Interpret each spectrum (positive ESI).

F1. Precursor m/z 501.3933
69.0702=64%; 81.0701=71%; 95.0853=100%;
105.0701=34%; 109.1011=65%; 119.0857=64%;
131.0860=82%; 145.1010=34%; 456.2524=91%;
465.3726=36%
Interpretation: Composition C32H53O4+; not identified further. It comes off at 7.9 min.
Peaks: 69.0702 C5H9+; 81.0701 C6H9+; 95.0853 C7H11+; 105.0701 C8H9+; 109.1011 C8H13+; 119.0857 C9H11+; 131.0860 C10H11+; 145.1010 C11H13+; 465.3726 C32H49O2+ loss of 2 H2O

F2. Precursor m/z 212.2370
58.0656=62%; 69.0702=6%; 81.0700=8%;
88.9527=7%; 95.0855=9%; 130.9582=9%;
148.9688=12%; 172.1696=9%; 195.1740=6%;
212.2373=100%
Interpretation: Composition C14H30N+; not identified further. It comes off at 6.2 min.
Peaks: 58.0656 C3H8N+; 69.0702 C5H9+; 81.0700 C6H9+; 95.0855 C7H11+; 212.2373 C14H30N+ (precursor)

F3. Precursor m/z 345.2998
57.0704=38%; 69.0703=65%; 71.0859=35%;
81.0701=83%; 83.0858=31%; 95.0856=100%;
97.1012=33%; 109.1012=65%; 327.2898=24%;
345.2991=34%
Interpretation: Ion C20H41O4+, likely [M+H]+ of C20H40O4; structure open. Class: Glycerolipids. It comes off at 8.1 min.
Possible structures for C20H40O4 [M+H]+ (probability): 3-[(Z)-2-methoxyhexadec-4-enoxy]propane-1,2-diol, CCCCCCCCCCCC=CCC(COCC(O)CO)OC, p=0.24; something else, p=0.76
Peaks: 57.0704 C4H9+; 69.0703 C5H9+; 71.0859 C5H11+; 81.0701 C6H9+; 83.0858 C6H11+; 95.0856 C7H11+; 97.1012 C7H13+; 109.1012 C8H13+; 327.2898 C20H39O3+ loss of H2O; 345.2991 C20H41O4+ (precursor)

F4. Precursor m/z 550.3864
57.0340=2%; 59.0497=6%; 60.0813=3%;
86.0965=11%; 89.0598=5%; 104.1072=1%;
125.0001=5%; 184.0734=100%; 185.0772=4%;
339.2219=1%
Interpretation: [M+H]+ of LPC 20:1, C28H56NO7P. It comes off at 6.9 min.
Peaks: 59.0497 C3H7O+; 86.0965 C5H12N+; 125.0001 C2H6O4P+; 184.0734 C5H15NO4P+

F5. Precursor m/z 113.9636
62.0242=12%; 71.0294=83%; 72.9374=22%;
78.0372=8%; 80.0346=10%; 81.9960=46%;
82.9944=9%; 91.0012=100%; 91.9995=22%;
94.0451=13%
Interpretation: No confident match or formula. It comes off at 6.7 min.

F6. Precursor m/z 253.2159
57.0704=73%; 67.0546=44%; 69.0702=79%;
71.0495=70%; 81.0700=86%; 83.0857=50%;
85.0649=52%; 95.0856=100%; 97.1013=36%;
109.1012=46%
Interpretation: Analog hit: FA 18:1 | [M+H]+ | delta -30.0470 | -C2H6. 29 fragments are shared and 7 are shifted. That gives C16H28O2 ([M+H]+). The scaffold is a hypothesis. It comes off at 6.4 min.
Peaks: 57.0704 C4H9+; 67.0546 C5H7+; 69.0702 C5H9+; 71.0495 C4H7O+; 81.0700 C6H9+; 83.0857 C6H11+; 85.0649 C5H9O+; 95.0856 C7H11+; 97.1013 C7H13+; 109.1012 C8H13+

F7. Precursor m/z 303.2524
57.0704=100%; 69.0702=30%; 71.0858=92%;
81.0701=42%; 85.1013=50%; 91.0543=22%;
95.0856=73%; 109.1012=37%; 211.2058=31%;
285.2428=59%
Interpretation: C17H34O4, seen as [M+H]+: MG 14:0. It comes off at 7.0 min.
Peaks: 57.0704 C4H9+; 69.0702 C5H9+; 71.0858 C5H11+; 81.0701 C6H9+; 85.1013 C6H13+; 95.0856 C7H11+; 109.1012 C8H13+; 211.2058 C14H27O+ loss of C3H8O3; 285.2428 C17H33O3+ loss of H2O

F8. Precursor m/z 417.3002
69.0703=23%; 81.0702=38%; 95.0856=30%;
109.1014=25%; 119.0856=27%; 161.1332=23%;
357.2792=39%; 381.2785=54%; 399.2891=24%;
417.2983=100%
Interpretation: Composition C26H41O4+; not identified further. It comes off at 7.5 min.
Possible structures for C26H42O5 [M+H-H2O]+ (probability): C=CCCC=CC=CCCCCCCCCC1CCC(C2CCC(CC(=O)O)OO2)O1, p=0.12; something else, p=0.88
Peaks: 69.0703 C5H9+; 81.0702 C6H9+; 95.0856 C7H11+; 109.1014 C8H13+; 119.0856 C9H11+; 161.1332 C12H17+; 357.2792 C24H37O2+ loss of C2H4O2; 381.2785 C26H37O2+ loss of 2 H2O; 399.2891 C26H39O3+ loss of H2O; 417.2983 C26H41O4+ (precursor)

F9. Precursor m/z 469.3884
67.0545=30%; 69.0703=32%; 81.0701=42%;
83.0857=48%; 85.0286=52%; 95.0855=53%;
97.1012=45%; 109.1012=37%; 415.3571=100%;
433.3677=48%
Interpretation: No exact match. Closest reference: MG 24:1 ([M+H]+ 441.3938), shifted by +27.9949 (+CO). (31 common, 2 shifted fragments) Formula C28H52O5, [M+H]+. Treat the relationship as a lead only. It comes off at 8.3 min.
Peaks: 67.0545 C5H7+; 69.0703 C5H9+; 81.0701 C6H9+; 83.0857 C6H11+; 85.0286 C4H5O2+; 95.0855 C7H11+; 97.1012 C7H13+; 109.1012 C8H13+

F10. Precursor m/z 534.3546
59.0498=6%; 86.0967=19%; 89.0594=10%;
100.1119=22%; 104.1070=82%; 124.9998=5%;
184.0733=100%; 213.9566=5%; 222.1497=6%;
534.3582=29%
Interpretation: Level 3: LPC 19:2 | C27H52NO7P | [M+H]+. Double-bond position and branching are not determined. It comes off at 6.3 min.
Peaks: 59.0498 C3H7O+; 86.0967 C5H12N+; 100.1119 C6H14N+; 104.1070 C5H14NO+; 124.9998 C2H6O4P+; 184.0733 C5H15NO4P+; 222.1497 C13H20NO2+; 534.3582 C27H53NO7P+ (precursor)

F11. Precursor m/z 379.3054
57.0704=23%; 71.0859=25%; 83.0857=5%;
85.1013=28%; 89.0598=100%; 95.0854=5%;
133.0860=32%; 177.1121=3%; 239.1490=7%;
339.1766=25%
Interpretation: Ion C20H43O6+, likely [M+H]+ of C20H42O6; structure open. Class: Organooxygen compounds. It comes off at 6.4 min.
Possible structures for C20H42O6 [M+H]+ (probability): 2-[2-[2-[2-(2-decoxyethoxy)ethoxy]ethoxy]ethoxy]ethanol, CCCCCCCCCCOCCOCCOCCOCCOCCO, p=0.58; CCCCCCC(C)CCOCCOCCOCCOCCOCCO, p=0.03; something else, p=0.39
Peaks: 57.0704 C4H9+; 71.0859 C5H11+; 83.0857 C6H11+; 85.1013 C6H13+; 89.0598 C4H9O2+; 95.0854 C7H11+; 133.0860 C6H13O3+; 239.1490 C10H23O6+

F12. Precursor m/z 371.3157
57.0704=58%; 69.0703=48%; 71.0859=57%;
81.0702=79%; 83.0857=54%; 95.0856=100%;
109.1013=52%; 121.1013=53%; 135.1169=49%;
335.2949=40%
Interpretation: Ion C22H43O4+, likely [M+H]+ of C22H42O4; structure open. It comes off at 7.9 min.
Peaks: 57.0704 C4H9+; 69.0703 C5H9+; 71.0859 C5H11+; 81.0702 C6H9+; 83.0857 C6H11+; 95.0856 C7H11+; 109.1013 C8H13+; 121.1013 C9H13+; 135.1169 C10H15+; 335.2949 C22H39O2+ loss of 2 H2O

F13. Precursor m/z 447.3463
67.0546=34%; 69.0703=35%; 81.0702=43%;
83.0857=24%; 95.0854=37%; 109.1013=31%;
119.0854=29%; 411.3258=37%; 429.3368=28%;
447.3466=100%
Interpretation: Composition C28H47O4+; not identified further. It comes off at 7.1 min.
Peaks: 67.0546 C5H7+; 69.0703 C5H9+; 81.0702 C6H9+; 83.0857 C6H11+; 95.0854 C7H11+; 109.1013 C8H13+; 119.0854 C9H11+; 411.3258 C28H43O2+ loss of 2 H2O; 429.3368 C28H45O3+ loss of H2O; 447.3466 C28H47O4+ (precursor)

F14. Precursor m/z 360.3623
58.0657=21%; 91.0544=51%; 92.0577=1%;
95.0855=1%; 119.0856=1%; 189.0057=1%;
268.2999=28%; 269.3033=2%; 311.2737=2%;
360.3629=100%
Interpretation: Composition C25H46N+; not identified further. It comes off at 7.8 min.
Peaks: 58.0657 C3H8N+; 91.0544 C7H7+; 268.2999 C18H38N+ loss of C7H8; 360.3629 C25H46N+ (precursor)

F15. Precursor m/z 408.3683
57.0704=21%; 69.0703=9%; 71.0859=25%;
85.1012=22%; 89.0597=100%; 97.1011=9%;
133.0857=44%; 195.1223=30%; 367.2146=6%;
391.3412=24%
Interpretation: Ion C22H50NO5+, likely [M+NH4]+ of C22H46O5; structure open. Class: Organooxygen compounds. It comes off at 8.0 min.
Possible structures for C22H46O5 [M+NH4]+ (probability): 2-[2-[2-(2-tetradecoxyethoxy)ethoxy]ethoxy]ethanol, CCCCCCCCCCCCCCOCCOCCOCCOCCO, p=0.62; something else, p=0.38
Peaks: 57.0704 C4H9+; 69.0703 C5H9+; 71.0859 C5H11+; 85.1012 C6H13+; 97.1011 C7H13+; 195.1223 C8H19O5+; 391.3412 C22H47O5+ loss of NH3

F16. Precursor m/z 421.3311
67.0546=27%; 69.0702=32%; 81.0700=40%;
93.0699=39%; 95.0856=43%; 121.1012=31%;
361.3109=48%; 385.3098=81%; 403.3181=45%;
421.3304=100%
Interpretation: Composition C26H45O4+; not identified further. It comes off at 8.0 min.
Peaks: 67.0546 C5H7+; 69.0702 C5H9+; 81.0700 C6H9+; 93.0699 C7H9+; 95.0856 C7H11+; 121.1012 C9H13+; 361.3109 C24H41O2+ loss of C2H4O2; 385.3098 C26H41O2+ loss of 2 H2O; 421.3304 C26H45O4+ (precursor)

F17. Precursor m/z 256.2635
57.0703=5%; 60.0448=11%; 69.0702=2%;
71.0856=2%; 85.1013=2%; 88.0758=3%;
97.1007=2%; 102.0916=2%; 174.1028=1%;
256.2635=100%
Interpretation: Composition C16H34NO+; not identified further. It comes off at 8.0 min.
Peaks: 57.0703 C4H9+; 60.0448 C2H6NO+; 69.0702 C5H9+; 71.0856 C5H11+; 85.1013 C6H13+; 88.0758 C4H10NO+; 97.1007 C7H13+; 102.0916 C5H12NO+; 256.2635 C16H34NO+ (precursor)

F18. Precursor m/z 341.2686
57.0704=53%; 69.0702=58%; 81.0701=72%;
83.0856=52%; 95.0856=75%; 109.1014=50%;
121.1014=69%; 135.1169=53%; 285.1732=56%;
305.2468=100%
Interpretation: Composition C20H37O4+; not identified further. It comes off at 7.0 min.
Peaks: 57.0704 C4H9+; 69.0702 C5H9+; 81.0701 C6H9+; 83.0856 C6H11+; 95.0856 C7H11+; 109.1014 C8H13+; 121.1014 C9H13+; 135.1169 C10H15+; 305.2468 C20H33O2+ loss of 2 H2O

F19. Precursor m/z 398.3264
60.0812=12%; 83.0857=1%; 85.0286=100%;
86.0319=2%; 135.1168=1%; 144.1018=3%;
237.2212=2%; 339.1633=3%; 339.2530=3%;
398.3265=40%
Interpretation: Composition C23H44NO4+; not identified further. It comes off at 6.3 min.
Peaks: 60.0812 C3H10N+; 85.0286 C4H5O2+; 398.3265 C23H44NO4+ (precursor)

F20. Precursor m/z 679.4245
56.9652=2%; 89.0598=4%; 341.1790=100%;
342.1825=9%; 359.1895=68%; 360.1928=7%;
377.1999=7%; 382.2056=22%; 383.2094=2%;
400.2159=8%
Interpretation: Not annotated. It comes off at 6.6 min.

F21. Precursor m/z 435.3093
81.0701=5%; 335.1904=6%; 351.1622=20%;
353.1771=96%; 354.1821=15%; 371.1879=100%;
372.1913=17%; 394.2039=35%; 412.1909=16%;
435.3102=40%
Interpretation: Not annotated. It comes off at 7.0 min.

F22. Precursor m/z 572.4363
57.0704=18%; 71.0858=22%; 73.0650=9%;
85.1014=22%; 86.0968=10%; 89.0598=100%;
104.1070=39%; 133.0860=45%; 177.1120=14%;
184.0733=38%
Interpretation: The ion is best explained as C28H62NO10+. It comes off at 6.3 min.
Peaks: 57.0704 C4H9+; 71.0858 C5H11+; 73.0650 C4H9O+; 85.1014 C6H13+; 86.0968 C5H12N+; 89.0598 C4H9O2+; 104.1070 C5H14NO+; 133.0860 C6H13O3+; 177.1120 C8H17O4+; 184.0733 C9H12O4+•

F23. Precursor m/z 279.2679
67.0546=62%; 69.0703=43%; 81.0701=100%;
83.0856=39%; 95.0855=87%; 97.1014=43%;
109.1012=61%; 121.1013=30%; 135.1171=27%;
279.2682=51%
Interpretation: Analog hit: FA 16:1 | [M+H-H2O]+ | delta +42.0470 | +C3H6. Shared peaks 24, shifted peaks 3. That gives C19H35O+. Most simply C3H6 more (longer chain), position undetermined. The link is tentative. It comes off at 8.2 min.
Peaks: 67.0546 C5H7+; 69.0703 C5H9+; 81.0701 C6H9+; 83.0856 C6H11+; 95.0855 C7H11+; 97.1014 C7H13+; 109.1012 C8H13+; 121.1013 C9H13+; 135.1171 C10H15+; 279.2682 C19H35O+ (precursor)

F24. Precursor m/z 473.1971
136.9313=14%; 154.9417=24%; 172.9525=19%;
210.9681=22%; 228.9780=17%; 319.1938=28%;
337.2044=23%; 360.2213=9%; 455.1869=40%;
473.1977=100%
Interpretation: Unknown. It comes off at 6.0 min.

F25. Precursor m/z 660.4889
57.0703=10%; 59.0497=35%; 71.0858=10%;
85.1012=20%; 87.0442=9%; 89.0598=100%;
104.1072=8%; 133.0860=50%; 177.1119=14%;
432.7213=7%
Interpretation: Ion C32H70NO12+, likely [M+NH4]+ of C32H66O12; structure open. It comes off at 6.3 min.
Possible structures for C32H66O12 [M+NH4]+ (probability): CCCCCCCCCCOCCOCCOCCOCCOCCOCCOCCOCCOCCOCCOCCO, p=0.59; something else, p=0.41
Peaks: 57.0703 C4H9+; 59.0497 C3H7O+; 71.0858 C5H11+; 85.1012 C6H13+; 87.0442 C4H7O2+; 89.0598 C4H9O2+; 133.0860 C6H13O3+; 177.1119 C8H17O4+

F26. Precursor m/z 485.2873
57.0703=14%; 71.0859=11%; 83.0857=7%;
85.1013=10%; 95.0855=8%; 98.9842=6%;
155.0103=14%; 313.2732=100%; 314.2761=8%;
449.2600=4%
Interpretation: C22H45O9P, [M+H]+: LPG 16:0 or an isomer (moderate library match). It comes off at 6.5 min.
Peaks: 155.0103 C3H8O5P+; 313.2732 C19H37O3+

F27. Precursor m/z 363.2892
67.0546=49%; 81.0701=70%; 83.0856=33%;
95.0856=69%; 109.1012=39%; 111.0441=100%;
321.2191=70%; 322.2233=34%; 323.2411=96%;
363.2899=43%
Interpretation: Composition C23H39O3+; not identified further. It comes off at 7.3 min.
Peaks: 67.0546 C5H7+; 81.0701 C6H9+; 83.0856 C6H11+; 95.0856 C7H11+; 109.1012 C8H13+; 111.0441 C6H7O2+; 363.2899 C23H39O3+ (precursor)

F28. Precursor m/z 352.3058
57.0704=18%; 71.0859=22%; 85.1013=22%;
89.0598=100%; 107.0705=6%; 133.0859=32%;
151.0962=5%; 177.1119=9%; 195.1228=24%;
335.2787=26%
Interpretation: Ion C18H42NO5+, likely [M+NH4]+ of C18H38O5; structure open. Class: Organooxygen compounds. It comes off at 6.4 min.
Possible structures for C18H38O5 [M+NH4]+ (probability): 2-[2-[2-(2-decoxyethoxy)ethoxy]ethoxy]ethanol, CCCCCCCCCCOCCOCCOCCOCCO, p=0.37; 2-[2-[2-[2-(8-methylnonoxy)ethoxy]ethoxy]ethoxy]ethanol, CC(C)CCCCCCCOCCOCCOCCOCCO, p=0.05; something else, p=0.58
Peaks: 57.0704 C4H9+; 71.0859 C5H11+; 85.1013 C6H13+; 107.0705 C4H11O3+; 151.0962 C6H15O4+; 195.1228 C8H19O5+; 335.2787 C18H39O5+ loss of NH3

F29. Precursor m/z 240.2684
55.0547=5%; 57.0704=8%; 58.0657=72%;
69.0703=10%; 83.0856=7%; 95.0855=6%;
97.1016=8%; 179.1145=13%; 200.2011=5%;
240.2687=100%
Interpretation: Composition C16H34N+; not identified further. It comes off at 7.0 min.
Peaks: 55.0547 C4H7+; 57.0704 C4H9+; 58.0657 C3H8N+; 69.0703 C5H9+; 83.0856 C6H11+; 95.0855 C7H11+; 97.1016 C7H13+; 240.2687 C16H34N+ (precursor)

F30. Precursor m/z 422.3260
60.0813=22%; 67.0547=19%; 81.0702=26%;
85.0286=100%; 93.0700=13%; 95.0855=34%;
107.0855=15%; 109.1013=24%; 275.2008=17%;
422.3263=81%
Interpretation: Composition C25H44NO4+; not identified further. It comes off at 6.2 min.
Peaks: 60.0813 C3H10N+; 67.0547 C5H7+; 81.0702 C6H9+; 85.0286 C4H5O2+; 93.0700 C7H9+; 95.0855 C7H11+; 107.0855 C8H11+; 109.1013 C8H13+; 275.2008 C18H27O2+; 422.3263 C25H44NO4+ (precursor)

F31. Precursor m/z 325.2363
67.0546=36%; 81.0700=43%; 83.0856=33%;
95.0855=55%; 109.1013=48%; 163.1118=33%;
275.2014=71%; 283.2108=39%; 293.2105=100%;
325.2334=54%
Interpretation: Level 3: related to FA 18:3;O, with +CH2O (+30.0106 Da). (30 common, 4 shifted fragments) So [M+H]+ of C19H32O4. The formula is firmer than the structure. It comes off at 6.1 min.
Peaks: 67.0546 C5H7+; 81.0700 C6H9+; 83.0856 C6H11+; 95.0855 C7H11+; 109.1013 C8H13+; 163.1118 C11H15O+

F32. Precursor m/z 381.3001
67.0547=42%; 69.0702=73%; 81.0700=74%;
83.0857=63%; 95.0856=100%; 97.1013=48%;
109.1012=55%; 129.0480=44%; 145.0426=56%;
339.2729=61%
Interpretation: Composition C23H41O4+; not identified further. It comes off at 8.0 min.
Peaks: 67.0547 C5H7+; 69.0702 C5H9+; 81.0700 C6H9+; 83.0857 C6H11+; 95.0856 C7H11+; 97.1013 C7H13+; 109.1012 C8H13+

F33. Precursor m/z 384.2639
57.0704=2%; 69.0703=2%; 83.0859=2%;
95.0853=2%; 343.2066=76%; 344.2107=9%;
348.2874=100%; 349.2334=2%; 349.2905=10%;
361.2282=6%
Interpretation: Unassigned. It comes off at 7.1 min.

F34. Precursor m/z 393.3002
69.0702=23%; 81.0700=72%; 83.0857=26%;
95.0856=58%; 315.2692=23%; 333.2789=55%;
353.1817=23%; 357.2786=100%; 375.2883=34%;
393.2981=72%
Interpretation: Composition C24H41O4+; not identified further. It comes off at 7.5 min.
Peaks: 69.0702 C5H9+; 81.0700 C6H9+; 83.0857 C6H11+; 95.0856 C7H11+; 315.2692 C22H35O+ loss of C2H6O3; 333.2789 C22H37O2+ loss of C2H4O2; 357.2786 C24H37O2+ loss of 2 H2O; 375.2883 C24H39O3+ loss of H2O; 393.2981 C24H41O4+ (precursor)

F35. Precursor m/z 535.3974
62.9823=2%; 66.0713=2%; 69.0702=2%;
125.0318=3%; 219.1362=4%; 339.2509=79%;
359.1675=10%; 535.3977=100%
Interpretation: No confident match or formula. It comes off at 7.9 min.

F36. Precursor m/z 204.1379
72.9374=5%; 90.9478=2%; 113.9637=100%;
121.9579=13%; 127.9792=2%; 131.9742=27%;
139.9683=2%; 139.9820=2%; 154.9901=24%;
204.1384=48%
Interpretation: Not annotated. It comes off at 6.3 min.

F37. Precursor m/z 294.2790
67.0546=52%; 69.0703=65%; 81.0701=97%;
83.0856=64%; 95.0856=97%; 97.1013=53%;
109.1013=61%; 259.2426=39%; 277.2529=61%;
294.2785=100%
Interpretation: Tentative composition C19H36NO+. This ion alone may not settle the call. It comes off at 7.6 min.
Peaks: 67.0546 C5H7+; 69.0703 C5H9+; 81.0701 C6H9+; 83.0856 C6H11+; 95.0856 C7H11+; 97.1013 C7H13+; 109.1013 C8H13+; 259.2426 C19H31+ loss of H2O + NH3; 277.2529 C19H33O+ loss of NH3; 294.2785 C19H36NO+ (precursor)

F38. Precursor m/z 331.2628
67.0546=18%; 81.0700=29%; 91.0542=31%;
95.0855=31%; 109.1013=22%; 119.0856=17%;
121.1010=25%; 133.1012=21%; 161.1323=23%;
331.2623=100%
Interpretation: Composition C22H35O2+; not identified further. It comes off at 8.0 min.
Peaks: 67.0546 C5H7+; 81.0700 C6H9+; 91.0542 C7H7+; 95.0855 C7H11+; 109.1013 C8H13+; 119.0856 C9H11+; 121.1010 C9H13+; 133.1012 C10H13+; 161.1323 C12H17+; 331.2623 C22H35O2+ (precursor)

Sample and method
Organism: Mus musculus
Mass spectrometer: Q Exactive
Preparation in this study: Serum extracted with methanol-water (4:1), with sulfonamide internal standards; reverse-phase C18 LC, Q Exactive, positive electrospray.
Extract: methanol-water (4:1)
Treatment: sleep deprivation
Method: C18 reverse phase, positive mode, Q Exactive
Material: serum
Strain: C57BL/6N
Study: ONR Primary - plasma
